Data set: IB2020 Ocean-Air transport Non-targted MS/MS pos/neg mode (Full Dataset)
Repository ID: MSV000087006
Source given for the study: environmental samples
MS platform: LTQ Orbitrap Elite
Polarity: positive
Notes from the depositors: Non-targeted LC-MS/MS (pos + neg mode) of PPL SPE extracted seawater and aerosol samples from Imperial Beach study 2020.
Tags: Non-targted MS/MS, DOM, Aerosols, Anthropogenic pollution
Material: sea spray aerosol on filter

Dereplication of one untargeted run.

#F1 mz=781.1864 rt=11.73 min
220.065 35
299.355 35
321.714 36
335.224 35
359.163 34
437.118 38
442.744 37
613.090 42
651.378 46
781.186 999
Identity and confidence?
No annotation.

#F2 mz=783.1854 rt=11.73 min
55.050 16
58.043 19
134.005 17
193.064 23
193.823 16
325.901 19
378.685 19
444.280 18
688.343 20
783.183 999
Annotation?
Unknown.

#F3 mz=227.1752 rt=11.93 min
90.976 24
100.112 645 C6H14N+
209.164 445 C12H21N2O+ (loss of H2O)
227.175 999 C12H23N2O2+ (precursor)
What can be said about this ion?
The ion is C12H23N2O2+.

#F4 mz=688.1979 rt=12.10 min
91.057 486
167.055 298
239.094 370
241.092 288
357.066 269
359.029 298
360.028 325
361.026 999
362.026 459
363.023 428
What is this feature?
Unassigned.

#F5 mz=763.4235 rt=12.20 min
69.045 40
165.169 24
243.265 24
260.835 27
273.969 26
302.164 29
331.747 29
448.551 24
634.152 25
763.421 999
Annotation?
No confident match or formula.

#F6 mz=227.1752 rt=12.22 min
90.976 87
100.112 667 C6H14N+
209.164 426 C12H21N2O+ (loss of H2O)
227.175 999 C12H23N2O2+ (precursor)
What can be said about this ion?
The ion is C12H23N2O2+.

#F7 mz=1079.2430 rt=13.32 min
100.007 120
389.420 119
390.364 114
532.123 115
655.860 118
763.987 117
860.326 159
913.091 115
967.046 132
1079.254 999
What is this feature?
Unknown.

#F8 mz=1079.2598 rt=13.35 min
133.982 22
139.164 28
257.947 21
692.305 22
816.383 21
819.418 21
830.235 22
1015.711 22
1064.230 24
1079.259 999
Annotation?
Unassigned.

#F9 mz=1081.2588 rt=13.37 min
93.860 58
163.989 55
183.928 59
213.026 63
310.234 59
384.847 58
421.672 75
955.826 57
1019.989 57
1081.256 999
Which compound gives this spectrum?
No annotation.

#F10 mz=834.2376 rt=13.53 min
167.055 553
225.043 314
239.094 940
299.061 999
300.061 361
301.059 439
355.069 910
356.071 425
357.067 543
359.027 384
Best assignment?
Not annotated.

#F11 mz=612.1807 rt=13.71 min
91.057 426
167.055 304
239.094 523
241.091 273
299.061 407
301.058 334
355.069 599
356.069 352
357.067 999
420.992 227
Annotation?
No annotation.

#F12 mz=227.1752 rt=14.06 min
100.112 653 C6H14N+
209.164 444 C12H21N2O+ (loss of H2O)
216.890 21
227.175 999 C12H23N2O2+ (precursor)
Best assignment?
The ion is C12H23N2O2+.

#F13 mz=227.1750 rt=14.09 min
100.112 676 C6H14N+
209.164 428 C12H21N2O+ (loss of H2O)
216.890 27
227.175 999 C12H23N2O2+ (precursor)
Best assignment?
The ion is C12H23N2O2+.

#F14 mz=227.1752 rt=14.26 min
100.112 617 C6H14N+
209.165 433 C12H21N2O+ (loss of H2O)
216.891 19
227.175 999 C12H23N2O2+ (precursor)
What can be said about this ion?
The ion is C12H23N2O2+.

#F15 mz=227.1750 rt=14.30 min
100.112 648 C6H14N+
209.165 422 C12H21N2O+ (loss of H2O)
216.891 22
227.175 999 C12H23N2O2+ (precursor)
Best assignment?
The ion is C12H23N2O2+.

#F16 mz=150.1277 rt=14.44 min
91.054 516 C7H7+ (loss of C3H9N)
105.963 52
116.966 494
119.085 771 C9H11+ (loss of CH5N)
131.953 27
139.982 467
140.030 28
140.951 79
144.961 51
150.127 999 C10H16N+ (precursor)
What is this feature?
The ion is C10H16N+. Likely class: Benzene and substituted derivatives.

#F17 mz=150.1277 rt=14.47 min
91.054 530 C7H7+ (loss of C3H9N)
105.962 47
116.966 423
119.085 730 C9H11+ (loss of CH5N)
131.953 25
139.982 520
140.030 35
140.951 83
144.960 50
150.127 999 C10H16N+ (precursor)
Which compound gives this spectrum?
The ion is C10H16N+. Likely class: Benzene and substituted derivatives.

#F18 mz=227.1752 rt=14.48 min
100.112 600 C6H14N+
209.164 412 C12H21N2O+ (loss of H2O)
227.175 999 C12H23N2O2+ (precursor)
What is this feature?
The ion is C12H23N2O2+.

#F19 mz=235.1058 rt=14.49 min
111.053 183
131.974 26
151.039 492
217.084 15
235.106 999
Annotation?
Unassigned.

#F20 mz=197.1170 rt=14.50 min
107.085 65 C8H11+ (loss of C3H6O3)
109.064 58 C7H9O+ (loss of C4H8O2)
133.101 58 C10H13+ (loss of CH2O2 + H2O)
134.903 65
135.116 194 C10H15+ (loss of CH2O3)
137.059 69 C8H9O2+ (loss of C3H8O)
151.075 110 C9H11O2+ (loss of C2H6O)
161.095 95 C11H13O+ (loss of 2 H2O)
179.106 619 C11H15O2+ (loss of H2O)
197.116 999 C11H17O3+ (precursor)
Best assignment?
Formula C11H16O3, ion [M+H]+. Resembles Loliolide (CC1(C)CC(O)CC2(C)OC(=O)C=C12) but not peak for peak; possibly an isomer.

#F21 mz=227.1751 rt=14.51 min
100.112 664 C6H14N+
209.164 441 C12H21N2O+ (loss of H2O)
216.890 22
227.175 999 C12H23N2O2+ (precursor)
Best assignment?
The ion is C12H23N2O2+.

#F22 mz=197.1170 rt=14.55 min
133.101 57 C10H13+ (loss of CH2O2 + H2O)
135.116 218 C10H15+ (loss of CH2O3)
137.059 60 C8H9O2+ (loss of C3H8O)
137.095 80 C9H13O+ (loss of C2H4O2)
151.075 84 C9H11O2+ (loss of C2H6O)
151.111 61 C10H15O+ (loss of CH2O2)
161.096 137 C11H13O+ (loss of 2 H2O)
179.069 64
179.106 577 C11H15O2+ (loss of H2O)
197.116 999 C11H17O3+ (precursor)
Best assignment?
Tentative: Loliolide (C11H16O3, [M+H]+), CC1(C)CC(O)CC2(C)OC(=O)C=C12, or a close isomer.

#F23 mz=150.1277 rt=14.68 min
91.054 527 C7H7+ (loss of C3H9N)
105.963 59
116.966 341
119.085 740 C9H11+ (loss of CH5N)
131.953 29
139.982 337
140.951 36
144.961 30
150.127 999 C10H16N+ (precursor)
Annotation?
The ion is C10H16N+.

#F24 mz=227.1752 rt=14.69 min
100.112 635 C6H14N+
117.139 20
209.164 429 C12H21N2O+ (loss of H2O)
216.890 23
227.175 999 C12H23N2O2+ (precursor)
Best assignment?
The ion is C12H23N2O2+.

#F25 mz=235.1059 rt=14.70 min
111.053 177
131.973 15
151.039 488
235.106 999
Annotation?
No annotation.

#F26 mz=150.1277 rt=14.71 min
91.054 593 C7H7+ (loss of C3H9N)
105.962 66
116.966 381
119.085 836 C9H11+ (loss of CH5N)
139.982 329
144.960 29
150.127 999 C10H16N+ (precursor)
What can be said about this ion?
The ion is C10H16N+. Likely class: Benzene and substituted derivatives.

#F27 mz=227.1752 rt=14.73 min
100.112 648 C6H14N+
117.139 21
209.164 429 C12H21N2O+ (loss of H2O)
216.889 21
227.175 999 C12H23N2O2+ (precursor)
What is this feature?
The ion is C12H23N2O2+.

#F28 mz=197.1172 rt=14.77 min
107.085 61 C8H11+ (loss of C3H6O3)
135.116 206 C10H15+ (loss of CH2O3)
137.060 57 C8H9O2+ (loss of C3H8O)
137.096 83 C9H13O+ (loss of C2H4O2)
151.075 67 C9H11O2+ (loss of C2H6O)
151.112 77 C10H15O+ (loss of CH2O2)
161.095 113 C11H13O+ (loss of 2 H2O)
179.070 65
179.106 608 C11H15O2+ (loss of H2O)
197.117 999 C11H17O3+ (precursor)
What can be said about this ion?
Formula C11H16O3, ion [M+H]+. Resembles Loliolide (CC1(C)CC(O)CC2(C)OC(=O)C=C12) but not peak for peak; possibly an isomer.

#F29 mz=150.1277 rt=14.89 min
91.054 527 C7H7+ (loss of C3H9N)
105.963 54
116.966 338
119.085 761 C9H11+ (loss of CH5N)
139.982 328
144.961 39
150.127 999 C10H16N+ (precursor)
What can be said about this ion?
The ion is C10H16N+.

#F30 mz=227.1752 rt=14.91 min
100.112 650 C6H14N+
209.164 453 C12H21N2O+ (loss of H2O)
227.175 999 C12H23N2O2+ (precursor)
Best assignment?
The ion is C12H23N2O2+.

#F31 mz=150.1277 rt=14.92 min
91.054 481 C7H7+ (loss of C3H9N)
105.962 72
116.966 312
119.085 814 C9H11+ (loss of CH5N)
139.982 328
140.951 29
144.961 45
150.127 999 C10H16N+ (precursor)
Annotation?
The ion is C10H16N+.

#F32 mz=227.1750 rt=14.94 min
100.112 613 C6H14N+
209.164 432 C12H21N2O+ (loss of H2O)
227.175 999 C12H23N2O2+ (precursor)
What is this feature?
The ion is C12H23N2O2+.

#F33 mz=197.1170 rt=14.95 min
107.085 79 C8H11+ (loss of C3H6O3)
135.117 233 C10H15+ (loss of CH2O3)
137.060 80 C8H9O2+ (loss of C3H8O)
137.096 74 C9H13O+ (loss of C2H4O2)
151.076 70 C9H11O2+ (loss of C2H6O)
151.112 59 C10H15O+ (loss of CH2O2)
155.071 76
161.096 103 C11H13O+ (loss of 2 H2O)
179.106 543 C11H15O2+ (loss of H2O)
197.117 999 C11H17O3+ (precursor)
Best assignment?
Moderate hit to Loliolide, CC1(C)CC(O)CC2(C)OC(=O)C=C12; C11H16O3 as [M+H]+. The formula is firmer than the structure.

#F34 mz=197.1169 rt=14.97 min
107.085 53 C8H11+ (loss of C3H6O3)
133.101 68 C10H13+ (loss of CH2O2 + H2O)
135.116 196 C10H15+ (loss of CH2O3)
137.059 44 C8H9O2+ (loss of C3H8O)
137.096 74 C9H13O+ (loss of C2H4O2)
151.075 79 C9H11O2+ (loss of C2H6O)
151.111 53 C10H15O+ (loss of CH2O2)
161.095 95
179.106 604 C11H15O2+ (loss of H2O)
197.117 999 C11H17O3+ (precursor)
What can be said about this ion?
C11H16O3, [M+H]+: Loliolide or an isomer (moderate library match). C1C(O)CC(C)(C)C2=CC(=O)OC12C

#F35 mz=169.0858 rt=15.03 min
95.085 60 C7H11+ (loss of C2H2O3)
109.028 60 C6H5O2+ (loss of C3H8O)
109.064 131 C7H9O+ (loss of C2H4O2)
111.044 59 C6H7O2+ (loss of C3H6O)
123.080 171 C8H11O+ (loss of CH2O2)
127.075 103 C7H11O2+ (loss of C2H2O)
141.054 113 C7H9O3+ (loss of C2H4)
141.090 76 C8H13O2+ (loss of CO)
151.075 240 C9H11O2+ (loss of H2O)
169.085 999 C9H13O3+ (precursor)
Best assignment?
Likely formula C9H12O3 ([M+H]+, ion C9H13O3+).
Candidates for C9H12O3 [M+H]+, with the chance of each: 3-methyl-2-(3-oxobutyl)-2H-furan-5-one, CC(=O)CCC1OC(=O)C=C1C, p=0.11; 3,5-dimethyl-5-(2-oxopropyl)furan-2-one, CC(=O)CC1(C)C=C(C)C(=O)O1, p=0.04; 8-oxaspiro[4.5]decane-7,9-dione, O=C1CC2(CCCC2)CC(=O)O1, p=0.03; none of these, p=0.82

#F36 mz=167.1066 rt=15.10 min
107.085 183 C8H11+ (loss of C2H4O2)
121.064 168 C8H9O+ (loss of C2H6O)
121.101 138 C9H13+ (loss of CH2O2)
125.060 98 C7H9O2+ (loss of C3H6)
139.075 172 C8H11O2+ (loss of C2H4)
143.967 188
149.060 150
149.096 216 C10H13O+ (loss of H2O)
165.070 89
167.106 999 C10H15O2+ (precursor)
Which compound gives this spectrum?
Likely formula C10H14O2 ([M+H]+, ion C10H15O2+).
Candidates for C10H14O2 [M+H]+, with the chance of each: Camphorquinone, CC12CCC(C(=O)C1=O)C2(C)C, p=0.06; Oxocamphor, CC1(C)C2CCC1(C=O)C(=O)C2, p=0.04; C=C(C)C1CC(=O)C2(C)OC2C1, p=0.04; 6a-hydroxy-3,6-dimethyl-1,3,3a,4-tetrahydropentalen-2-one, CC1=CCC2C(C)C(=O)CC12O, p=0.03; none of these, p=0.83

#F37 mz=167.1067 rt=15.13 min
107.085 145 C8H11+ (loss of C2H4O2)
109.064 102 C7H9O+ (loss of C3H6O)
121.064 208 C8H9O+ (loss of C2H6O)
121.101 131 C9H13+ (loss of CH2O2)
125.059 102 C7H9O2+ (loss of C3H6)
139.075 79 C8H11O2+ (loss of C2H4)
143.967 160
149.059 188
149.096 158 C10H13O+ (loss of H2O)
167.105 999 C10H15O2+ (precursor)
Which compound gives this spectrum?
Likely formula C10H14O2 ([M+H]+, ion C10H15O2+).
Candidates for C10H14O2 [M+H]+, with the chance of each: Camphorquinone, CC12CCC(C(=O)C1=O)C2(C)C, p=0.06; Oxocamphor, CC1(C)C2CCC1(C=O)C(=O)C2, p=0.04; C=C(C)C1CC(=O)C2(C)OC2C1, p=0.04; 6a-hydroxy-3,6-dimethyl-1,3,3a,4-tetrahydropentalen-2-one, CC1=CCC2C(C)C(=O)CC12O, p=0.03; none of these, p=0.83

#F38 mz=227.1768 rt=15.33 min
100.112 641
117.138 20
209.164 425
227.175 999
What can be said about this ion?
Unassigned.

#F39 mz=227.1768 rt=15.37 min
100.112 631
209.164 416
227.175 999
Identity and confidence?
Not annotated.

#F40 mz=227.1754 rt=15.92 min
100.112 601 C6H14N+
209.164 429 C12H21N2O+ (loss of H2O)
227.175 999 C12H23N2O2+ (precursor)
Identity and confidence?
The ion is C12H23N2O2+.
